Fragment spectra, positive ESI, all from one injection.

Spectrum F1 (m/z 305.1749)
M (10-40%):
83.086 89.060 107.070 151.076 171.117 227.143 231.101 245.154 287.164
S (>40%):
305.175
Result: Composition C18H25O4+; not identified further. It comes off at 9.3 min.
Fragment ions: 83.086: C6H11+; 107.070: C4H11O3+ (C14H14O lost); 151.076: C9H11O2+ (C9H14O2 lost); 171.117: C13H15+ (C5H10O4 lost); 227.143: C16H19O+ (C2H6O3 lost); 231.101: C14H15O3+ (C4H10O lost); 245.154: C16H21O2+ (C2H4O2 lost); 287.164: C18H23O3+ (H2O lost); 305.175: C18H25O4+ precursor

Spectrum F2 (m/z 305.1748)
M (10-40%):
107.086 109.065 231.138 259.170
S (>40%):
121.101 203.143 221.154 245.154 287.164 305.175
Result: Composition C18H25O4+; not identified further. It comes off at 9.0 min.
Fragment ions: 107.086: C8H11+ (C10H14O4 lost); 109.065: C7H9O+ (C11H16O3 lost); 121.101: C9H13+ (C9H12O4 lost); 203.143: C14H19O+ (C4H6O3 lost); 221.154: C14H21O2+ (C4H4O2 lost); 231.138: C15H19O2+ (C3H6O2 lost); 245.154: C16H21O2+ (C2H4O2 lost); 259.170: C17H23O2+ (CH2O2 lost); 287.164: C18H23O3+ (H2O lost); 305.175: C18H25O4+ precursor

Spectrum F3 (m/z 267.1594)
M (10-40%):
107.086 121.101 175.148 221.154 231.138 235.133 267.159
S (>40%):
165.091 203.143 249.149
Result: Composition C15H23O4+; not identified further. Class: Prenol lipids. It comes off at 8.9 min.
Fragment ions: 107.086: C8H11+ (C7H12O4 lost); 121.101: C9H13+ (C6H10O4 lost); 165.091: C10H13O2+ (C5H10O2 lost); 175.148: C13H19+ (C2H4O4 lost); 203.143: C14H19O+ (CH2O2 + H2O lost); 221.154: C14H21O2+ (CH2O2 lost); 231.138: C15H19O2+ (2 H2O lost); 235.133: C14H19O3+ (CH4O lost); 249.149: C15H21O3+ (H2O lost); 267.159: C15H23O4+ precursor

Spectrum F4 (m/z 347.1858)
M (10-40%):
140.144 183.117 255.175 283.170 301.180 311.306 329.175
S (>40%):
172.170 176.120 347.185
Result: Composition C20H27O5+; not identified further. It comes off at 8.9 min.
Fragment ions: 176.120: C12H16O+•; 183.117: C14H15+ (C6H12O5 lost); 255.175: C18H23O+ (C2H4O4 lost); 283.170: C19H23O2+ (CH2O2 + H2O lost); 301.180: C19H25O3+ (CH2O2 lost); 329.175: C20H25O4+ (H2O lost); 347.185: C20H27O5+ precursor

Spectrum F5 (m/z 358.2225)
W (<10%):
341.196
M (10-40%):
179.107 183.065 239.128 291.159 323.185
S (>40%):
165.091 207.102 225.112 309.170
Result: Ion C18H32NO6+, likely [M+NH4]+ of C18H28O6; structure open. It comes off at 9.2 min.
Fragment ions: 165.091: C10H13O2+ (C8H19NO4 lost); 179.107: C11H15O2+ (C7H17NO4 lost); 183.065: C9H11O4+ (C9H21NO2 lost); 225.112: C12H17O4+ (C6H15NO2 lost); 239.128: C13H19O4+ (C5H13NO2 lost); 291.159: C17H23O4+ (CH9NO2 lost); 309.170: C17H25O5+ (CH7NO lost); 323.185: C18H27O5+ (H2O + NH3 lost); 341.196: C18H29O6+ (NH3 lost)

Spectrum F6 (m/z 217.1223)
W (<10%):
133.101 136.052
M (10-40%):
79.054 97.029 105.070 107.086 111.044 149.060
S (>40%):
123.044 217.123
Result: Composition C14H17O2+; not identified further. It comes off at 9.3 min.
Fragment ions: 79.054: C6H7+ (C8H10O2 lost); 97.029: C5H5O2+ (C9H12 lost); 105.070: C8H9+ (C6H8O2 lost); 107.086: C8H11+ (C6H6O2 lost); 111.044: C6H7O2+ (C8H10 lost); 123.044: C7H7O2+ (C7H10 lost); 133.101: C10H13+ (C4H4O2 lost); 136.052: C8H8O2+•; 149.060: C9H9O2+ (C5H8 lost); 217.123: C14H17O2+ precursor

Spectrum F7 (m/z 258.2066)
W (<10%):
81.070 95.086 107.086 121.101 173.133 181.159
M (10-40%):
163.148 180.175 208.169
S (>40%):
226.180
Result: Composition C14H28NO3+; not identified further. Class: Fatty Acyls. It comes off at 9.0 min.
Fragment ions: 81.070: C6H9+ (C8H19NO3 lost); 95.086: C7H11+ (C7H17NO3 lost); 107.086: C8H11+ (C6H17NO3 lost); 121.101: C9H13+ (C5H15NO3 lost); 163.148: C12H19+ (C2H9NO3 lost); 173.133: C13H17+ (CH11NO3 lost); 180.175: C12H22N+ (C2H6O3 lost); 181.159: C12H21O+ (C2H7NO2 lost); 208.169: C13H22NO+ (CH6O2 lost); 226.180: C13H24NO2+ (CH4O lost)

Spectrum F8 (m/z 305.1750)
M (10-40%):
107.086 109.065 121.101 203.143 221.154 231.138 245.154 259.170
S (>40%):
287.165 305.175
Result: Composition C18H25O4+; not identified further. It comes off at 8.9 min.
Fragment ions: 107.086: C8H11+ (C10H14O4 lost); 109.065: C7H9O+ (C11H16O3 lost); 121.101: C9H13+ (C9H12O4 lost); 203.143: C14H19O+ (C4H6O3 lost); 221.154: C14H21O2+ (C4H4O2 lost); 231.138: C15H19O2+ (C3H6O2 lost); 245.154: C16H21O2+ (C2H4O2 lost); 259.170: C17H23O2+ (CH2O2 lost); 287.165: C18H23O3+ (H2O lost); 305.175: C18H25O4+ precursor

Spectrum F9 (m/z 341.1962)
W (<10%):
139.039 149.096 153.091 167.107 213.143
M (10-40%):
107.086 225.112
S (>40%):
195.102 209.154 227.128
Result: Composition C18H29O6+; not identified further. It comes off at 9.5 min.
Fragment ions: 107.086: C8H11+; 139.039: C7H7O3+; 149.096: C10H13O+ (C8H16O5 lost); 153.091: C9H13O2+ (C9H16O4 lost); 167.107: C10H15O2+ (C8H14O4 lost); 195.102: C11H15O3+ (C7H14O3 lost); 209.154: C13H21O2+ (C5H8O4 lost); 225.112: C12H17O4+ (C6H12O2 lost); 227.128: C12H19O4+ (C6H10O2 lost)

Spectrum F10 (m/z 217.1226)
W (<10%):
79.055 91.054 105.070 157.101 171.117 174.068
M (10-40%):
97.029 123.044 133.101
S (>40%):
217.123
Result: Composition C14H17O2+; not identified further. It comes off at 9.4 min.
Fragment ions: 79.055: C6H7+ (C8H10O2 lost); 91.054: C7H7+ (C7H10O2 lost); 97.029: C5H5O2+ (C9H12 lost); 105.070: C8H9+ (C6H8O2 lost); 123.044: C7H7O2+ (C7H10 lost); 133.101: C10H13+ (C4H4O2 lost); 157.101: C12H13+ (C2H4O2 lost); 171.117: C13H15+ (CH2O2 lost); 174.068: C11H10O2+•; 217.123: C14H17O2+ precursor

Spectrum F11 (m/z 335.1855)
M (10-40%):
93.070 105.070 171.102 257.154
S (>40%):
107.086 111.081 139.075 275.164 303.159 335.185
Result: Composition C19H27O5+; not identified further. It comes off at 9.3 min.
Fragment ions: 93.070: C7H9+; 105.070: C8H9+; 107.086: C8H11+; 111.081: C7H11O+; 139.075: C8H11O2+ (C11H16O3 lost); 171.102: C9H15O3+ (C10H12O2 lost); 257.154: C17H21O2+ (C2H6O3 lost); 275.164: C17H23O3+ (C2H4O2 lost); 303.159: C18H23O4+ (CH4O lost); 335.185: C19H27O5+ precursor

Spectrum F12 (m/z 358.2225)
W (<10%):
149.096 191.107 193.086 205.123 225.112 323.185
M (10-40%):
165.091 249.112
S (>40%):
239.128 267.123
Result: Ion C18H32NO6+, likely [M+NH4]+ of C18H28O6; structure open. It comes off at 9.1 min.
Fragment ions: 149.096: C10H13O+; 165.091: C10H13O2+ (C8H19NO4 lost); 191.107: C12H15O2+ (C6H17NO4 lost); 193.086: C11H13O3+ (C7H19NO3 lost); 225.112: C12H17O4+ (C6H15NO2 lost); 239.128: C13H19O4+ (C5H13NO2 lost); 323.185: C18H27O5+ (H2O + NH3 lost)

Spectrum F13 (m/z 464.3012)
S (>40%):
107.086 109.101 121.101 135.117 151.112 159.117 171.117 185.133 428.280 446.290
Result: Composition C26H42NO6+; not identified further. It comes off at 9.4 min.
Fragment ions: 107.086: C8H11+; 109.101: C8H13+; 121.101: C9H13+; 135.117: C10H15+; 151.112: C10H15O+; 159.117: C12H15+; 171.117: C13H15+; 185.133: C14H17+; 428.280: C26H38NO4+ (2 H2O lost); 446.290: C26H40NO5+ (H2O lost)

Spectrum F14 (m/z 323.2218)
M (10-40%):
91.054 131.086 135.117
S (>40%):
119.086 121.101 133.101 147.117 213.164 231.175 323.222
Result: Composition C19H31O4+; not identified further. It comes off at 9.0 min.
Fragment ions: 91.054: C7H7+; 119.086: C9H11+; 121.101: C9H13+; 131.086: C10H11+ (C9H20O4 lost); 133.101: C10H13+ (C9H18O4 lost); 135.117: C10H15+ (C9H16O4 lost); 147.117: C11H15+ (C8H16O4 lost); 213.164: C16H21+ (C3H10O4 lost); 231.175: C16H23O+ (C3H8O3 lost); 323.222: C19H31O4+ precursor

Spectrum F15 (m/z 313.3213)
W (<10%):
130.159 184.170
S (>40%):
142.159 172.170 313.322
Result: Ion C19H41N2O+, likely [M+H]+ of C19H40N2O; structure open. Class: Carboxylic acids and derivatives. It comes off at 9.1 min.
Possible structures for C19H40N2O [M+H]+ (probability): CCCCCCCCNCCC(=O)NCCCCCCCC (in silico) 10%; none of these 90%
Fragment ions: 142.159: C9H20N+ (C10H21NO lost); 172.170: C10H22NO+ (C9H19N lost); 313.322: C19H41N2O+ precursor

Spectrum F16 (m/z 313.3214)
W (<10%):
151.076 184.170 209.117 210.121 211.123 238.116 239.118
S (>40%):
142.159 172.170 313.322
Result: Ion C19H41N2O+, likely [M+H]+ of C19H40N2O; structure open. Class: Carboxylic acids and derivatives. It comes off at 9.2 min.
Possible structures for C19H40N2O [M+H]+ (probability): CCCCCCCCNCCC(=O)NCCCCCCCC (in silico) 10%; none of these 90%
Fragment ions: 142.159: C9H20N+ (C10H21NO lost); 172.170: C10H22NO+ (C9H19N lost); 313.322: C19H41N2O+ precursor

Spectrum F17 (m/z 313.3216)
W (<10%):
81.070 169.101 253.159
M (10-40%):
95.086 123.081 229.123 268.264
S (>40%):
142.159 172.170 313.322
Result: Ion C19H41N2O+, likely [M+H]+ of C19H40N2O; structure open. It comes off at 9.4 min.
Fragment ions: 81.070: C6H9+; 95.086: C7H11+; 123.081: C8H11O+ (C11H30N2 lost); 142.159: C9H20N+ (C10H21NO lost); 172.170: C10H22NO+ (C9H19N lost); 268.264: C17H34NO+ (C2H7N lost); 313.322: C19H41N2O+ precursor

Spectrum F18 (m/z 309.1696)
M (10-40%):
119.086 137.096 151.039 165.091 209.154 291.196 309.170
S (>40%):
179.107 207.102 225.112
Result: Composition C17H25O5+; not identified further. It comes off at 9.3 min.
Fragment ions: 119.086: C9H11+ (C8H14O5 lost); 137.096: C9H13O+ (C8H12O4 lost); 151.039: C8H7O3+ (C9H18O2 lost); 165.091: C10H13O2+ (C7H12O3 lost); 179.107: C11H15O2+ (C6H10O3 lost); 207.102: C12H15O3+ (C5H10O2 lost); 209.154: C13H21O2+ (C4H4O3 lost); 225.112: C12H17O4+ (C5H8O lost); 309.170: C17H25O5+ precursor

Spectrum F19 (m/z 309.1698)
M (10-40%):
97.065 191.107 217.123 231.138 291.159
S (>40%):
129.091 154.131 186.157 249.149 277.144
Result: Composition C17H25O5+; not identified further. It comes off at 8.9 min.
Fragment ions: 97.065: C6H9O+; 129.091: C7H13O2+ (C10H12O3 lost); 191.107: C12H15O2+ (C5H10O3 lost); 217.123: C14H17O2+ (C3H8O3 lost); 231.138: C15H19O2+ (C2H6O3 lost); 249.149: C15H21O3+ (C2H4O2 lost); 277.144: C16H21O4+ (CH4O lost); 291.159: C17H23O4+ (H2O lost)

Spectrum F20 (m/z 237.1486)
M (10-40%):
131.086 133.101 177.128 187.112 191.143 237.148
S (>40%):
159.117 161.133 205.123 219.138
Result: Ion C14H21O3+, likely [M+H]+ of C14H20O3; structure open. It comes off at 9.4 min.
Fragment ions: 131.086: C10H11+ (C4H10O3 lost); 133.101: C10H13+ (C4H8O3 lost); 159.117: C12H15+ (C2H6O3 lost); 161.133: C12H17+ (C2H4O3 lost); 177.128: C12H17O+ (C2H4O2 lost); 187.112: C13H15O+ (CH6O2 lost); 191.143: C13H19O+ (CH2O2 lost); 205.123: C13H17O2+ (CH4O lost); 219.138: C14H19O2+ (H2O lost); 237.148: C14H21O3+ precursor

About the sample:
Source given for the study: Ocean Environmental Samples
Instrument: Q Exactive
Method: Q Exactive
Title: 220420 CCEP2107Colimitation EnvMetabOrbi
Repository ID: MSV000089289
